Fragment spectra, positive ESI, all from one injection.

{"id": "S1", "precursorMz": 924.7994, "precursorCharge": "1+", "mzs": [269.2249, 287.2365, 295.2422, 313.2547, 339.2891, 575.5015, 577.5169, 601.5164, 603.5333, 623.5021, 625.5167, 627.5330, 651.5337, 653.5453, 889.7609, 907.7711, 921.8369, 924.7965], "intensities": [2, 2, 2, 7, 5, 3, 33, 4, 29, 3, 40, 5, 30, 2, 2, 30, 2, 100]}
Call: triacylglycerol; TG 56:6; C59H102O6; [M+NH4]+. RT 10.3 min.
Peak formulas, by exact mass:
- 287.2365 C20H31O+
- 295.2422 C22H31+
- 313.2547 C22H33O+
- 339.2891 C21H39O3+
- 575.5015 C37H67O4+
- 577.5169 C37H69O4+
- 601.5164 C39H69O4+
- 603.5333 C39H71O4+
- 623.5021 C41H67O4+
- 625.5167 C41H69O4+
- 627.5330 C41H71O4+
- 651.5337 C43H71O4+
- 889.7609 C59H101O5+
- 907.7711 C59H103O6+
- 924.7965 C59H106NO6+ (precursor)

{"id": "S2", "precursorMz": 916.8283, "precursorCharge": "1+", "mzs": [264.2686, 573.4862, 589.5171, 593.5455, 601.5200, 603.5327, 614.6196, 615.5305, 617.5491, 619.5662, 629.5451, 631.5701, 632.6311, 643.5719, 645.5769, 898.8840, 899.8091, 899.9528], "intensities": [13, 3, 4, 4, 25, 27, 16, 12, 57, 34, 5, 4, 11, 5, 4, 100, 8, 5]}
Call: triacylglycerol; TG 55:3; C58H106O6; [M+NH4]+. Only the total of carbons and double bonds is known. RT 10.8 min.
Peak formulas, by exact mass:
- 264.2686 C18H34N+
- 589.5171 C38H69O4+
- 601.5200 C39H69O4+
- 603.5327 C39H71O4+
- 617.5491 C40H73O4+
- 619.5662 C40H75O4+
- 631.5701 C41H75O4+
- 632.6311 C42H82NO2+
- 899.8091 C58H107O6+

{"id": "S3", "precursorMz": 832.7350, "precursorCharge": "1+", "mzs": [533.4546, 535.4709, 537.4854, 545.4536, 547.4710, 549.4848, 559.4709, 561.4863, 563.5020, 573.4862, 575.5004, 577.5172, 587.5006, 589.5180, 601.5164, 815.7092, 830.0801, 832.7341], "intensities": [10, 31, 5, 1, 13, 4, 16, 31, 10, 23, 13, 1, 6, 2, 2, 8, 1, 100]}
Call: triacylglycerol; TG 49:3; C52H94O6; [M+NH4]+. RT 10.0 min.
Peak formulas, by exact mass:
- 533.4546 C34H61O4+
- 535.4709 C34H63O4+
- 537.4854 C34H65O4+
- 545.4536 C35H61O4+
- 547.4710 C35H63O4+
- 549.4848 C35H65O4+
- 559.4709 C36H63O4+
- 561.4863 C36H65O4+
- 563.5020 C36H67O4+
- 573.4862 C37H65O4+
- 575.5004 C37H67O4+
- 587.5006 C38H67O4+
- 589.5180 C38H69O4+
- 601.5164 C39H69O4+
- 815.7092 C52H95O6+
- 832.7341 C52H98NO6+ (precursor)

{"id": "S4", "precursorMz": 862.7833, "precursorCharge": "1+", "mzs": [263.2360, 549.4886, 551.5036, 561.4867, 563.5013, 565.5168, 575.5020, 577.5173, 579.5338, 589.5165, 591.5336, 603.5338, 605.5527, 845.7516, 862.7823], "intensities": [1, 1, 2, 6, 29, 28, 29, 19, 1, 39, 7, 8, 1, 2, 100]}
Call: triacylglycerol; TG 51:2; C54H100O6; [M+NH4]+. RT 10.5 min.
Peak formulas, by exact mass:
- 551.5036 C35H67O4+
- 561.4867 C36H65O4+
- 563.5013 C36H67O4+
- 565.5168 C36H69O4+
- 575.5020 C37H67O4+
- 577.5173 C37H69O4+
- 589.5165 C38H69O4+
- 591.5336 C38H71O4+
- 603.5338 C39H71O4+
- 862.7823 C54H104NO6+ (precursor)

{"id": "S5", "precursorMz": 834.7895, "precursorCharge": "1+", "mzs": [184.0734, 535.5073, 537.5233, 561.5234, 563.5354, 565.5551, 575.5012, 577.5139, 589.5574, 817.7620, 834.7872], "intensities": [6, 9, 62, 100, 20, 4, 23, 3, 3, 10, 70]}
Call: C53H104NO5+; most likely C53H100O5 as [M+NH4]+. No structure assigned. Class: Glycerolipids. Confidence 1.00. RT 10.8 min.
Peak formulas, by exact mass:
- 535.5073 C35H67O3+
- 537.5233 C35H69O3+
- 561.5234 C37H69O3+
- 817.7620 C53H101O5+
- 834.7872 C53H104NO5+ (precursor)

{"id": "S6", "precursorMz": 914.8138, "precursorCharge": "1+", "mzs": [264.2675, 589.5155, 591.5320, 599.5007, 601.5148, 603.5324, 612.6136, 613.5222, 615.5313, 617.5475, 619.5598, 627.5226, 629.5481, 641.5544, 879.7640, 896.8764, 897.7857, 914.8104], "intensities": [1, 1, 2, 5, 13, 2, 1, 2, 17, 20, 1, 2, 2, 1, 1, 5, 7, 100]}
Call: Level 3: TG 55:4 | C58H104O6 | [M+NH4]+. RT 10.6 min.
Peak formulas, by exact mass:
- 591.5320 C38H71O4+
- 599.5007 C39H67O4+
- 603.5324 C39H71O4+
- 613.5222 C40H69O4+
- 615.5313 C40H71O4+
- 617.5475 C40H73O4+
- 627.5226 C40H69NO4+•
- 629.5481 C41H73O4+
- 641.5544 C42H73O4+
- 897.7857 C58H105O6+
- 914.8104 C58H108NO6+ (precursor)

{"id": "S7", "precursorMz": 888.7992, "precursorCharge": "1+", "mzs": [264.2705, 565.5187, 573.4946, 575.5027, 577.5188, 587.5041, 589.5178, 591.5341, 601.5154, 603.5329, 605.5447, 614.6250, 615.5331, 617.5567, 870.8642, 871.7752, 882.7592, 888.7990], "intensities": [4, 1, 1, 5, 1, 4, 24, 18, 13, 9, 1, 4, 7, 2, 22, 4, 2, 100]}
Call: Lipid: TG 53:3 (C56H102O6, [M+NH4]+). RT 10.6 min.
Peak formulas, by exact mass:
- 264.2705 C18H34N+
- 565.5187 C36H69O4+
- 575.5027 C37H67O4+
- 577.5188 C37H69O4+
- 587.5041 C38H67O4+
- 589.5178 C38H69O4+
- 591.5341 C38H71O4+
- 603.5329 C39H71O4+
- 614.6250 C42H80NO+
- 615.5331 C40H71O4+
- 871.7752 C56H103O6+
- 888.7990 C56H106NO6+ (precursor)

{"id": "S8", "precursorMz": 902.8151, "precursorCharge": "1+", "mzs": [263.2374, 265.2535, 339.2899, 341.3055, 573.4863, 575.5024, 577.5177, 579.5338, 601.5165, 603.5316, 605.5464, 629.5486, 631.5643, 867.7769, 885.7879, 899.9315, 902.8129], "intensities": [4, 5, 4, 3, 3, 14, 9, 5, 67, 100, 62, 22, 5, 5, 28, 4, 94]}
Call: Lipid: TG 54:3 (C57H104O6, [M+NH4]+). RT 10.6 min.
Peak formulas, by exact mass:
- 263.2374 C18H31O+
- 265.2535 C18H33O+
- 575.5024 C37H67O4+
- 577.5177 C37H69O4+
- 579.5338 C37H71O4+
- 601.5165 C39H69O4+
- 603.5316 C39H71O4+
- 629.5486 C41H73O4+
- 631.5643 C41H75O4+
- 867.7769 C57H103O5+
- 885.7879 C57H105O6+
- 902.8129 C57H108NO6+ (precursor)

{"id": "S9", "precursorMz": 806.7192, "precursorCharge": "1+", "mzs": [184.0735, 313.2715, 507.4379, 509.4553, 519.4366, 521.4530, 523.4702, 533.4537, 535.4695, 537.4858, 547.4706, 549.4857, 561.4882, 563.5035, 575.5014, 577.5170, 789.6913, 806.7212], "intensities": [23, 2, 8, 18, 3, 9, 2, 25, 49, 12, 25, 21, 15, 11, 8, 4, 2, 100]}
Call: Lipid: TG 47:2 (C50H92O6, [M+NH4]+). RT 10.0 min.
Peak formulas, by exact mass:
- 507.4379 C32H59O4+
- 509.4553 C32H61O4+
- 523.4702 C33H63O4+
- 533.4537 C34H61O4+
- 535.4695 C34H63O4+
- 537.4858 C34H65O4+
- 547.4706 C35H63O4+
- 549.4857 C35H65O4+
- 561.4882 C36H65O4+
- 563.5035 C36H67O4+
- 575.5014 C37H67O4+
- 577.5170 C37H69O4+
- 806.7212 C50H96NO6+ (precursor)

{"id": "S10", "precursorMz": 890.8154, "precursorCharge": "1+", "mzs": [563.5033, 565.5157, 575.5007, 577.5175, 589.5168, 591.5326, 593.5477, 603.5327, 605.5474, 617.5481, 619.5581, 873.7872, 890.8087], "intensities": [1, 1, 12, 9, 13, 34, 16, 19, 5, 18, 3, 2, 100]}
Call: triacylglycerol; TG 53:2; C56H104O6; [M+NH4]+. RT 10.7 min.
Peak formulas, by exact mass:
- 575.5007 C37H67O4+
- 577.5175 C37H69O4+
- 589.5168 C38H69O4+
- 591.5326 C38H71O4+
- 593.5477 C38H73O4+
- 603.5327 C39H71O4+
- 605.5474 C39H73O4+
- 617.5481 C40H73O4+
- 873.7872 C56H105O6+
- 890.8087 C56H108NO6+ (precursor)

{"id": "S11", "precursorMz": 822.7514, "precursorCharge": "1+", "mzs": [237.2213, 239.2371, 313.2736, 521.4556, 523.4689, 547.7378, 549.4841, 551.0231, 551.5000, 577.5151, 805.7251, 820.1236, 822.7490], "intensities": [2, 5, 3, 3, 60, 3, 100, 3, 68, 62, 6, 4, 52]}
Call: Lipid: TG 48:1 (C51H96O6, [M+NH4]+). RT 10.3 min.
Peak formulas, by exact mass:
- 239.2371 C16H31O+
- 805.7251 C51H97O6+
- 822.7490 C51H100NO6+ (precursor)

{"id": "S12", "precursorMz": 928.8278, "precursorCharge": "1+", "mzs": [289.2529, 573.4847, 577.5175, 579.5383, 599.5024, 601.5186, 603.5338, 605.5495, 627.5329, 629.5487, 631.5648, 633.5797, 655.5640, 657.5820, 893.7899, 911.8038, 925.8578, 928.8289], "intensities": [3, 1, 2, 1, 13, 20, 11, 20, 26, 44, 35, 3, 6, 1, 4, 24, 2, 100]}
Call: [M+NH4]+ of TG 56:4, C59H106O6 (rule-based lipid annotation). RT 10.7 min.
Peak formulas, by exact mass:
- 289.2529 C20H33O+
- 599.5024 C39H67O4+
- 601.5186 C39H69O4+
- 603.5338 C39H71O4+
- 605.5495 C39H73O4+
- 627.5329 C41H71O4+
- 629.5487 C41H73O4+
- 631.5648 C41H75O4+
- 633.5797 C41H77O4+
- 655.5640 C43H75O4+
- 911.8038 C59H107O6+
- 928.8289 C59H110NO6+ (precursor)

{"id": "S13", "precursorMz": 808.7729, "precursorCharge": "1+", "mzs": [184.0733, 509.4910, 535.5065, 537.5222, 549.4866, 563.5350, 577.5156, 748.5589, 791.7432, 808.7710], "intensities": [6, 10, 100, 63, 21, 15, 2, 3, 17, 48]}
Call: C51H102NO5+; most likely C51H98O5 as [M+NH4]+. No structure assigned. Class: Glycerolipids. Confidence 1.00. RT 10.7 min.
Peak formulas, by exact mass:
- 509.4910 C33H65O3+
- 535.5065 C35H67O3+
- 537.5222 C35H69O3+
- 808.7710 C51H102NO5+ (precursor)

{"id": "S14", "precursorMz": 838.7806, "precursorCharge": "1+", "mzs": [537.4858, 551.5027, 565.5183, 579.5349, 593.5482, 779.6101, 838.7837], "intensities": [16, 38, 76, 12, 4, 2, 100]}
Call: [M+NH4]+ of TG 49:0, C52H100O6 (rule-based lipid annotation). RT 10.7 min.
Peak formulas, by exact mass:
- 537.4858 C34H65O4+
- 551.5027 C35H67O4+
- 565.5183 C36H69O4+
- 579.5349 C37H71O4+
- 593.5482 C38H73O4+
- 838.7837 C52H104NO6+ (precursor)

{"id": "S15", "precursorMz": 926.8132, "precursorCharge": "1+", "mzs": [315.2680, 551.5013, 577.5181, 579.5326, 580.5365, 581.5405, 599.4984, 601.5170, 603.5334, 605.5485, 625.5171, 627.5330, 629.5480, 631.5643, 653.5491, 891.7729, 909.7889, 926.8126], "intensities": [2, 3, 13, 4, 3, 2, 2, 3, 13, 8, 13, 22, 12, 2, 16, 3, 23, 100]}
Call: Lipid: TG 56:5 (C59H104O6, [M+NH4]+). RT 10.5 min.
Peak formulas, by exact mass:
- 315.2680 C22H35O+
- 551.5013 C35H67O4+
- 577.5181 C37H69O4+
- 579.5326 C37H71O4+
- 601.5170 C39H69O4+
- 603.5334 C39H71O4+
- 605.5485 C39H73O4+
- 625.5171 C41H69O4+
- 627.5330 C41H71O4+
- 629.5480 C41H73O4+
- 631.5643 C41H75O4+
- 653.5491 C43H73O4+
- 909.7889 C59H105O6+
- 926.8126 C59H108NO6+ (precursor)

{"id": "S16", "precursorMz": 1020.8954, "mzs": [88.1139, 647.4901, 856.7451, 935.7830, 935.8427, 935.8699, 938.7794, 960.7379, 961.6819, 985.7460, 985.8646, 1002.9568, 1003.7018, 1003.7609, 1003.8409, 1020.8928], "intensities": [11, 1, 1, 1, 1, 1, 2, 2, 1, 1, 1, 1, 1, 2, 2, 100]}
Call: No annotation. RT 10.4 min.

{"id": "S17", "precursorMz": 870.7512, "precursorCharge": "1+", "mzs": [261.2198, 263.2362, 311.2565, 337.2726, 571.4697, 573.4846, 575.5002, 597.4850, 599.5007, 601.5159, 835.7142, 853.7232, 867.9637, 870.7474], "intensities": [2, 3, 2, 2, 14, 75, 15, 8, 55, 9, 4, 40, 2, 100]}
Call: Level 3: TG 52:5 | C55H96O6 | [M+NH4]+. RT 9.9 min.
Peak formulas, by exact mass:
- 263.2362 C18H31O+
- 571.4697 C37H63O4+
- 573.4846 C37H65O4+
- 575.5002 C37H67O4+
- 597.4850 C39H65O4+
- 599.5007 C39H67O4+
- 601.5159 C39H69O4+
- 835.7142 C55H95O5+
- 853.7232 C55H97O6+
- 870.7474 C55H100NO6+ (precursor)

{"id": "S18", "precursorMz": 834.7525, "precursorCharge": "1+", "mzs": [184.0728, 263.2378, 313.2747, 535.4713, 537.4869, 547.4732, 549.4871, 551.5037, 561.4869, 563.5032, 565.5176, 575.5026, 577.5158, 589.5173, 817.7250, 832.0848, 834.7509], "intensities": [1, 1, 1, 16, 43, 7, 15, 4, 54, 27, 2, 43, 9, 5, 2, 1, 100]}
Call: Lipid: TG 49:2 (C52H96O6, [M+NH4]+). RT 10.3 min.
Peak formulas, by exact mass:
- 535.4713 C34H63O4+
- 537.4869 C34H65O4+
- 547.4732 C35H63O4+
- 549.4871 C35H65O4+
- 551.5037 C35H67O4+
- 561.4869 C36H65O4+
- 563.5032 C36H67O4+
- 575.5026 C37H67O4+
- 577.5158 C37H69O4+
- 589.5173 C38H69O4+
- 817.7250 C52H97O6+
- 834.7509 C52H100NO6+ (precursor)

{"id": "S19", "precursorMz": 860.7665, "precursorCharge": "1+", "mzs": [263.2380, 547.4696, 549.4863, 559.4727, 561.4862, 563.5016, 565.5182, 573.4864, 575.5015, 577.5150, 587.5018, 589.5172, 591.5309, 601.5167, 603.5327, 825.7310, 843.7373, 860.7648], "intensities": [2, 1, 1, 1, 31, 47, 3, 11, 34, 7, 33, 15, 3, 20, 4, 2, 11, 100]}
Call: Ion formula C54H102NO6+; adduct and structure open. Class: Glycerolipids. Confidence 1.00. RT 10.3 min.
Peak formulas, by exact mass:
- 561.4862 C36H65O4+
- 563.5016 C36H67O4+
- 565.5182 C36H69O4+
- 573.4864 C37H65O4+
- 575.5015 C37H67O4+
- 587.5018 C38H67O4+
- 589.5172 C38H69O4+
- 601.5167 C39H69O4+
- 603.5327 C39H71O4+
- 825.7310 C54H97O5+
- 860.7648 C54H102NO6+ (precursor)

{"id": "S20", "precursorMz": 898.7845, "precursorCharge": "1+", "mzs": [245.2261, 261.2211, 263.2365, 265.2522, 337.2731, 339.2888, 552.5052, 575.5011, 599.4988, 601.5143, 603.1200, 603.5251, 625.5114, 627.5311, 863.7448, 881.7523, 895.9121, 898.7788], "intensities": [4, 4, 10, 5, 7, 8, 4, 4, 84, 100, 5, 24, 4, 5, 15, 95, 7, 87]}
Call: Level 4: C57H104NO6+. RT 10.2 min.
Peak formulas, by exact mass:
- 245.2261 C18H29+
- 261.2211 C18H29O+
- 263.2365 C18H31O+
- 265.2522 C18H33O+
- 337.2731 C21H37O3+
- 339.2888 C21H39O3+
- 603.5251 C38H69NO4+•
- 627.5311 C41H71O4+
- 863.7448 C57H99O5+
- 898.7788 C57H104NO6+ (precursor)

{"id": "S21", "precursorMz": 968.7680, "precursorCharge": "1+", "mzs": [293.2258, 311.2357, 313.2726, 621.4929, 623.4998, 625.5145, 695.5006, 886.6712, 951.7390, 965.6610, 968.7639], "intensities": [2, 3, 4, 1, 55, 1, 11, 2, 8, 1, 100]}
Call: triacylglycerol; TG 60:12; C63H98O6; [M+NH4]+. RT 9.9 min.
Peak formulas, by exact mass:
- 293.2258 C22H29+
- 311.2357 C22H31O+
- 313.2726 C19H37O3+
- 623.4998 C41H67O4+
- 695.5006 C47H67O4+
- 951.7390 C63H99O6+
- 968.7639 C63H102NO6+ (precursor)

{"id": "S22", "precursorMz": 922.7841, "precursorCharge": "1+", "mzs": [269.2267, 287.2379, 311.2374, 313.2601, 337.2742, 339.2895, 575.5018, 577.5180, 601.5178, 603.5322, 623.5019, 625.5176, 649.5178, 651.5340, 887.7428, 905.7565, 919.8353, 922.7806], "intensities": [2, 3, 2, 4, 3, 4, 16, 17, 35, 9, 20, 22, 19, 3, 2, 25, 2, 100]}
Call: [M+NH4]+ of TG 56:7, C59H100O6 (rule-based lipid annotation). RT 10.2 min.
Peak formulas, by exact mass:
- 269.2267 C20H29+
- 287.2379 C20H31O+
- 311.2374 C22H31O+
- 337.2742 C21H37O3+
- 339.2895 C21H39O3+
- 575.5018 C37H67O4+
- 577.5180 C37H69O4+
- 601.5178 C39H69O4+
- 603.5322 C39H71O4+
- 623.5019 C41H67O4+
- 625.5176 C41H69O4+
- 649.5178 C43H69O4+
- 651.5340 C43H71O4+
- 905.7565 C59H101O6+
- 922.7806 C59H104NO6+ (precursor)

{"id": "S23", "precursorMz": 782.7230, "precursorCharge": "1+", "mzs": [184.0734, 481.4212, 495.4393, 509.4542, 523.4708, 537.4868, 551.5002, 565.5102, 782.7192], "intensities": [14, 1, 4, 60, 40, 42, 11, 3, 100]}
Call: [M+NH4]+ of TG 45:0, C48H92O6 (rule-based lipid annotation). Only the total of carbons and double bonds is known. RT 10.2 min.
Peak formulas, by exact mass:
- 495.4393 C31H59O4+
- 509.4542 C32H61O4+
- 523.4708 C33H63O4+
- 537.4868 C34H65O4+
- 551.5002 C35H67O4+
- 782.7192 C48H96NO6+ (precursor)

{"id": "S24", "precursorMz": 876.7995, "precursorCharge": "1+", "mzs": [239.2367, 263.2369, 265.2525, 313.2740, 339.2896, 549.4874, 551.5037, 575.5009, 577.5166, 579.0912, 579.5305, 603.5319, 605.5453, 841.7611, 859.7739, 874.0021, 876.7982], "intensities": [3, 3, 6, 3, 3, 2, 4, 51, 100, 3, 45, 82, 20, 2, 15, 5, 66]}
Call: [M+NH4]+ of TG 52:2, C55H102O6 (rule-based lipid annotation). Sum composition; the individual chains are not resolved. RT 10.6 min.
Peak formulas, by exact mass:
- 265.2525 C18H33O+
- 575.5009 C37H67O4+
- 577.5166 C37H69O4+
- 603.5319 C39H71O4+
- 859.7739 C55H103O6+
- 876.7982 C55H106NO6+ (precursor)

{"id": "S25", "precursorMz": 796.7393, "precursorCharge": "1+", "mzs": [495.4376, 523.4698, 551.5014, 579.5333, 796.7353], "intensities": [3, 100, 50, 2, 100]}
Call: Level 3: TG 46:0 | C49H94O6 | [M+NH4]+. RT 10.3 min.
Peak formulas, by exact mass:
- 523.4698 C33H63O4+
- 551.5014 C35H67O4+
- 796.7353 C49H98NO6+ (precursor)

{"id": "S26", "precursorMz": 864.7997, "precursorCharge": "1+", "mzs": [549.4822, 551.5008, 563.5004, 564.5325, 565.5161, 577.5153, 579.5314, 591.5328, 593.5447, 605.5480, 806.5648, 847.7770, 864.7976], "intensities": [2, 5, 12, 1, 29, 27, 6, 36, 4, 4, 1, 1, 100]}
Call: Level 3: TG 51:1 | C54H102O6 | [M+NH4]+. Only the total of carbons and double bonds is known. RT 10.7 min.
Peak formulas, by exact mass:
- 551.5008 C35H67O4+
- 563.5004 C36H67O4+
- 565.5161 C36H69O4+
- 579.5314 C37H71O4+
- 591.5328 C38H71O4+
- 605.5480 C39H73O4+
- 864.7976 C54H106NO6+ (precursor)

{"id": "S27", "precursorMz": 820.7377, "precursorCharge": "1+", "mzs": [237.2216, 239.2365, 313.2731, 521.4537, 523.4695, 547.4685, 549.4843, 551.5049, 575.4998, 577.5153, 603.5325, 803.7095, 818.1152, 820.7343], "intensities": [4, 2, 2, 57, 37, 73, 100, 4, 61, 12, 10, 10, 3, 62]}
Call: [M+NH4]+ of TG 48:2, C51H94O6 (rule-based lipid annotation). RT 10.1 min.
Peak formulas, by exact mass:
- 521.4537 C33H61O4+
- 523.4695 C33H63O4+
- 603.5325 C39H71O4+
- 803.7095 C51H95O6+
- 820.7343 C51H98NO6+ (precursor)

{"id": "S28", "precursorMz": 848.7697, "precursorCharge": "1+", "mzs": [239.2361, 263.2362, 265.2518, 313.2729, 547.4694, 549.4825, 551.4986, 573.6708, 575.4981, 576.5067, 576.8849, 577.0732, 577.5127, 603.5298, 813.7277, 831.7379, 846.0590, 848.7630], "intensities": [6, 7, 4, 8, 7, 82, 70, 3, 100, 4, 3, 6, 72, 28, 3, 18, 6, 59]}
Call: [M+NH4]+ of TG 50:2, C53H98O6 (rule-based lipid annotation). RT 10.3 min.
Peak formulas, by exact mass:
- 239.2361 C16H31O+
- 263.2362 C18H31O+
- 313.2729 C19H37O3+
- 547.4694 C35H63O4+
- 848.7630 C53H102NO6+ (precursor)

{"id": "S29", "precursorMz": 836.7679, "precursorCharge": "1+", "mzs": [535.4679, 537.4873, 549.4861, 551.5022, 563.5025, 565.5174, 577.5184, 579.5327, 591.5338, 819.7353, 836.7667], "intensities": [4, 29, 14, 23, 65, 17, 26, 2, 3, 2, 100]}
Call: [M+NH4]+ of TG 49:1, C52H98O6 (rule-based lipid annotation). RT 10.5 min.
Peak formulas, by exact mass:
- 537.4873 C34H65O4+
- 549.4861 C35H65O4+
- 551.5022 C35H67O4+
- 563.5025 C36H67O4+
- 565.5174 C36H69O4+
- 577.5184 C37H69O4+
- 591.5338 C38H71O4+
- 836.7667 C52H102NO6+ (precursor)

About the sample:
Sample: run type: pooled QC
Dataset: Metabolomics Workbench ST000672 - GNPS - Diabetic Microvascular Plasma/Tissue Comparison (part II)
